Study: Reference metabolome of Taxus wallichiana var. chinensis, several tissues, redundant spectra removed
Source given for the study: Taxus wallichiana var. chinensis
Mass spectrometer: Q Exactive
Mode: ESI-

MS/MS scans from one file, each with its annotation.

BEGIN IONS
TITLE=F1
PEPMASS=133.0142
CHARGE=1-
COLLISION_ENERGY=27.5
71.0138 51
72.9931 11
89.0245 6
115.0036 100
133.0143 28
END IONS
The ion is C4H5O5-. Confidence 1.00.
Peaks: 71.0138: C3H3O2- loss of CH2O3; 72.9931: C2HO3- loss of C2H4O2; 89.0245: C3H5O3- loss of CO2; 115.0036: C4H3O4- loss of H2O; 133.0143: C4H5O5- precursor

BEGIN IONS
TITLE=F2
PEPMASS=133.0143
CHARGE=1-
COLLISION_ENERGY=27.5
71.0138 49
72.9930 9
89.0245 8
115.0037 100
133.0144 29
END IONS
[M-H]- of Malic acid (C4H6O5); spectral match. O=C(O)CC(O)C(=O)O.
Peaks: 71.0138: C3H3O2- loss of CH2O3; 72.9930: C2HO3- loss of C2H4O2; 89.0245: C3H5O3- loss of CO2; 115.0037: C4H3O4- loss of H2O; 133.0144: C4H5O5- precursor

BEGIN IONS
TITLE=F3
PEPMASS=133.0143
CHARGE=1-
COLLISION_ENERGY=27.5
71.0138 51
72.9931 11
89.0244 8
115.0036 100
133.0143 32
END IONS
The ion is C4H5O5-. Confidence 1.00.
Peaks: 71.0138: C3H3O2- loss of CH2O3; 72.9931: C2HO3- loss of C2H4O2; 89.0244: C3H5O3- loss of CO2; 115.0036: C4H3O4- loss of H2O; 133.0143: C4H5O5- precursor

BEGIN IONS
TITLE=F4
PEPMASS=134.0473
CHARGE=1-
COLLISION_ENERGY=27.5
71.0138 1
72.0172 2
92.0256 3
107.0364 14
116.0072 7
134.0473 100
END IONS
The ion is C5H4N5-. Confidence 1.00.
Peaks: 92.0256: C4H2N3- loss of CH2N2; 107.0364: C4H3N4- loss of HCN; 134.0473: C5H4N5- precursor

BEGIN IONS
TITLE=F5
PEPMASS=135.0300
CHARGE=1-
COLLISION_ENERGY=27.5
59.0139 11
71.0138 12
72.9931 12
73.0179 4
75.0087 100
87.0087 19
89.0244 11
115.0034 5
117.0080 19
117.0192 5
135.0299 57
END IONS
Putatively Threonic acid (C4H8O5, [M-H]-): O=C(O)C(O)C(O)CO.
Peaks: 59.0139: C2H3O2- acetate or sugar cross-ring ion; 71.0138: C3H3O2- loss of CH2O2 + H2O; 72.9931: C2HO3- loss of C2H6O2; 75.0087: C2H3O3- loss of C2H4O2; 87.0087: C3H3O3- loss of CH4O2; 89.0244: C3H5O3- loss of CH2O2; 117.0192: C4H5O4- loss of H2O; 135.0299: C4H7O5- precursor

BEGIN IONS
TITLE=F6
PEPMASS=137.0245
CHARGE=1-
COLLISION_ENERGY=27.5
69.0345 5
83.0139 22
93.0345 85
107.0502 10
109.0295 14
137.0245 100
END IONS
Likely formula C7H6O3 ([M-H]-, ion C7H5O3-). Confidence 0.96.
Chance of each structure for C7H6O3 [M-H]-: 3,5-Dihydroxybenzaldehyde, O=Cc1cc(O)cc(O)c1: 0.16; 3,6-dihydroxycyclohepta-2,4,6-trien-1-one, O=c1cc(O)ccc(O)c1: 0.11; O=c1ccc(O)ccc1O (in silico): 0.07; O=C1C=CC(O)=CC1=CO: 0.06; other: 0.60
Peaks: 83.0139: C4H3O2- loss of C3H2O; 93.0345: C6H5O- loss of CO2; 109.0295: C6H5O2- loss of CO; 137.0245: C7H5O3- precursor

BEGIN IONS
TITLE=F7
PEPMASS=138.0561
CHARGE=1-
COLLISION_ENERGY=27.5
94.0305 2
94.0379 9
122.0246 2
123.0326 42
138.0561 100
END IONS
Likely formula C7H9NO2 ([M-H]-, ion C7H8NO2-). Confidence 0.96.
Peaks: 94.0305: C5H4NO- loss of C2H4O; 122.0246: C6H4NO2- loss of CH4; 123.0326: C6H5NO2-•; 138.0561: C7H8NO2- precursor

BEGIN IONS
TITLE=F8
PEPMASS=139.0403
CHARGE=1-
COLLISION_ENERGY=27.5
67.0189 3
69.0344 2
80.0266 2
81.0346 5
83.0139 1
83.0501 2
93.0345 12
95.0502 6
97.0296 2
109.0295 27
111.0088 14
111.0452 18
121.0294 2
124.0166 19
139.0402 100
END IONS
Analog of 3-hydroxybenzyl alcohol (OCc1cccc(O)c1); mass difference +15.9949, +O. 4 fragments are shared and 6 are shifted. Likely C7H8O3, observed as [M-H]-. Most simply an extra oxygen (hydroxylated or oxidized form), position undetermined. The link is tentative.
Peaks: 67.0189: C4H3O- loss of C3H4O2; 69.0344: C4H5O- loss of C3H2O2; 81.0346: C5H5O- loss of C2H2O2; 83.0139: C4H3O2- loss of C3H4O; 93.0345: C6H5O- loss of CH2O2; 95.0502: C6H7O- loss of CO2; 97.0296: C5H5O2- loss of C2H2O; 109.0295: C6H5O2- loss of CH2O; 111.0088: C5H3O3- loss of C2H4; 111.0452: C6H7O2- loss of CO; 121.0294: C7H5O2- loss of H2O; 124.0166: C6H4O3-•; 139.0402: C7H7O3- precursor

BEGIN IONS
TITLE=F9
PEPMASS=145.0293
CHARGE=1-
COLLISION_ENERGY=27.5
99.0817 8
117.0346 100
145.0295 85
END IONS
Likely formula C9H6O2 ([M-H]-, ion C9H5O2-). Confidence 0.99.
Chance of each structure for C9H6O2 [M-H]-: Coumarin, O=c1ccc2ccccc2o1: 0.30; 4-hydroxyinden-1-one, O=C1C=Cc2c(O)cccc21: 0.23; 2-hydroxyinden-1-one, O=C1C(O)=Cc2ccccc21: 0.10; 3-hydroxyinden-1-one, O=C1C=C(O)c2ccccc21: 0.04; other: 0.33
Peaks: 117.0346: C8H5O- loss of CO; 145.0295: C9H5O2- precursor

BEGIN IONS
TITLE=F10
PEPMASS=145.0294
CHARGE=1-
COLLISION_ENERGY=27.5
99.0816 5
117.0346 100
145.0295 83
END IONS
Likely formula C9H6O2 ([M-H]-, ion C9H5O2-). Confidence 0.98.
Chance of each structure for C9H6O2 [M-H]-: Coumarin, O=c1ccc2ccccc2o1: 0.37; 1,3-Indandione, O=C1CC(=O)c2ccccc21: 0.05; other: 0.58
Peaks: 117.0346: C8H5O- loss of CO; 145.0295: C9H5O2- precursor

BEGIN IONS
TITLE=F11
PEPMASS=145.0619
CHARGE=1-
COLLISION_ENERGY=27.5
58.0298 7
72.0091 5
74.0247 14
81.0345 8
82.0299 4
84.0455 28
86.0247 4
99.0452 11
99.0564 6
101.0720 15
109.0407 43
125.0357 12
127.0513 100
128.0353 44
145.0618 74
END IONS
[M-H]-, C5H10N2O3, N=C(O)CCC(N)C(=O)O, Glutamine [level 2] Alternative with the same formula: Ala-gly (CC(N)C(=O)NCC(=O)O).
Peaks: 58.0298: C2H4NO- loss of C3H5NO2; 72.0091: C2H2NO2- loss of C3H7NO; 74.0247: C2H4NO2- loss of C3H5NO; 84.0455: C4H6NO- loss of CH3NO2; 101.0720: C4H9N2O- loss of CO2; 109.0407: C5H5N2O- loss of 2 H2O; 127.0513: C5H7N2O2- loss of H2O; 128.0353: C5H6NO3- loss of NH3; 145.0618: C5H9N2O3- precursor

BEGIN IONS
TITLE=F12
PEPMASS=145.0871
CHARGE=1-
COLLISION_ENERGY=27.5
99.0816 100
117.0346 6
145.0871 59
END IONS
The ion is C7H13O3-. Confidence 1.00.
Peaks: 99.0816: C6H11O- loss of CH2O2; 145.0871: C7H13O3- precursor

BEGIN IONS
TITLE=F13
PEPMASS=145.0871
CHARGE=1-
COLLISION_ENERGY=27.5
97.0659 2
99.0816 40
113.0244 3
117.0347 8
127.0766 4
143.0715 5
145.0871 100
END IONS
The ion is C7H13O3-. Confidence 1.00.
Peaks: 97.0659: C6H9O- loss of CH4O2; 99.0816: C6H11O- loss of CH2O2; 127.0766: C7H11O2- loss of H2O; 145.0871: C7H13O3- precursor

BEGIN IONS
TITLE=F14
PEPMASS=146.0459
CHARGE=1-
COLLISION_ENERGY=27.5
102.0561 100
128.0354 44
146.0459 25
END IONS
[M-H]- of C5H9NO4: glutamic acid, NC(CCC(=O)O)C(=O)O. Confidence 0.96.
Chance of each structure for C5H9NO4 [M-H]-: glutamic acid, NC(CCC(=O)O)C(=O)O: 0.96; other: 0.04
Peaks: 102.0561: C4H8NO2- loss of CO2; 128.0354: C5H6NO3- loss of H2O; 146.0459: C5H8NO4- precursor

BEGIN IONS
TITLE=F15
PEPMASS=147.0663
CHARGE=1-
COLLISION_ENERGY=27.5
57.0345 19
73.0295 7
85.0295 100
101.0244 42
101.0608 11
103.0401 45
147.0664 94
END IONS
The ion is C6H11O4-. Confidence 1.00.
Peaks: 57.0345: C3H5O- loss of C3H6O3; 73.0295: C3H5O2- loss of C3H6O2; 85.0295: C4H5O2- loss of C2H6O2; 101.0244: C4H5O3- loss of C2H6O; 101.0608: C5H9O2- loss of CH2O2; 103.0401: C4H7O3- loss of C2H4O; 147.0664: C6H11O4- precursor

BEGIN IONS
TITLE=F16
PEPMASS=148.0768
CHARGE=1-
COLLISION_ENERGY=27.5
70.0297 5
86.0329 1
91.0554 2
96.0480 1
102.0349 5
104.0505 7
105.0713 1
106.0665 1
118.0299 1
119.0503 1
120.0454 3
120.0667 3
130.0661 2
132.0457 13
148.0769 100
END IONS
Likely formula C9H11NO ([M-H]-, ion C9H10NO-). Confidence 0.99.
Chance of each structure for C9H11NO [M-H]-: N-benzylacetamide, CC(=O)NCc1ccccc1: 0.40; other: 0.60
Peaks: 70.0297: C3H4NO- loss of C6H6; 91.0554: C7H7- loss of C2H3NO; 102.0349: C7H4N- loss of C2H6O; 104.0505: C7H6N- loss of C2H4O; 105.0713: C8H9- loss of HNCO; 106.0665: C7H8N- loss of C2H2O; 118.0299: C7H4NO- loss of C2H6; 119.0503: C8H7O- loss of CH3N; 120.0454: C7H6NO- loss of C2H4; 130.0661: C9H8N- loss of H2O; 132.0457: C8H6NO- loss of CH4; 148.0769: C9H10NO- precursor

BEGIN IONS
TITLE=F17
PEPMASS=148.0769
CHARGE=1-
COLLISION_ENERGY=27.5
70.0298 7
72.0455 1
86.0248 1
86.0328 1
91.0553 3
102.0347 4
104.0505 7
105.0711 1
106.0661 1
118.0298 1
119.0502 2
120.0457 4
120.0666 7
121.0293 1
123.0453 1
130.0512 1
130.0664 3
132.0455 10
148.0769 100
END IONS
Likely formula C9H11NO ([M-H]-, ion C9H10NO-). Class: Benzene and substituted derivatives. Confidence 0.99.
Chance of each structure for C9H11NO [M-H]-: N-benzylacetamide, CC(=O)NCc1ccccc1: 0.40; other: 0.60
Peaks: 70.0298: C3H4NO- loss of C6H6; 72.0455: C3H6NO- loss of C6H4; 91.0553: C7H7- loss of C2H3NO; 102.0347: C7H4N- loss of C2H6O; 104.0505: C7H6N- loss of C2H4O; 105.0711: C8H9- loss of HNCO; 106.0661: C7H8N- loss of C2H2O; 118.0298: C7H4NO- loss of C2H6; 119.0502: C8H7O- loss of CH3N; 120.0457: C7H6NO- loss of C2H4; 130.0664: C9H8N- loss of H2O; 132.0455: C8H6NO- loss of CH4; 148.0769: C9H10NO- precursor

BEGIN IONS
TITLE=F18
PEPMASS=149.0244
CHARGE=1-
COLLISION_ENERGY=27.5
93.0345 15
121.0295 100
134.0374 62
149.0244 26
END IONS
The ion is C8H5O3-. Confidence 1.00.
Peaks: 93.0345: C6H5O- loss of C2O2; 121.0295: C7H5O2- loss of CO; 149.0244: C8H5O3- precursor

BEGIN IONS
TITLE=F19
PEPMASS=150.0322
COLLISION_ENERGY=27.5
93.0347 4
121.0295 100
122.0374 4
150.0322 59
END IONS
Unknown.

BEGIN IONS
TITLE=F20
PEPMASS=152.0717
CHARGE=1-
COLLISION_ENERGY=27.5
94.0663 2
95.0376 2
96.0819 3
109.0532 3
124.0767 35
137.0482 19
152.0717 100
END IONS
Likely formula C8H11NO2 ([M-H]-, ion C8H10NO2-). Confidence 0.98.
Chance of each structure for C8H11NO2 [M-H]-: 3-ethyl-5-hydroxy-6-methyl-3H-pyridin-4-one, CCC1C=NC(C)=C(O)C1=O: 0.32; 6-ethyl-5-hydroxy-3-methyl-3H-pyridin-4-one, CCC1=C(O)C(=O)C(C)C=N1: 0.13; other: 0.55
Peaks: 94.0663: C6H8N- loss of C2H2O2; 96.0819: C6H10N- loss of C2O2; 124.0767: C7H10NO- loss of CO; 137.0482: C7H7NO2-•; 152.0717: C8H10NO2- precursor
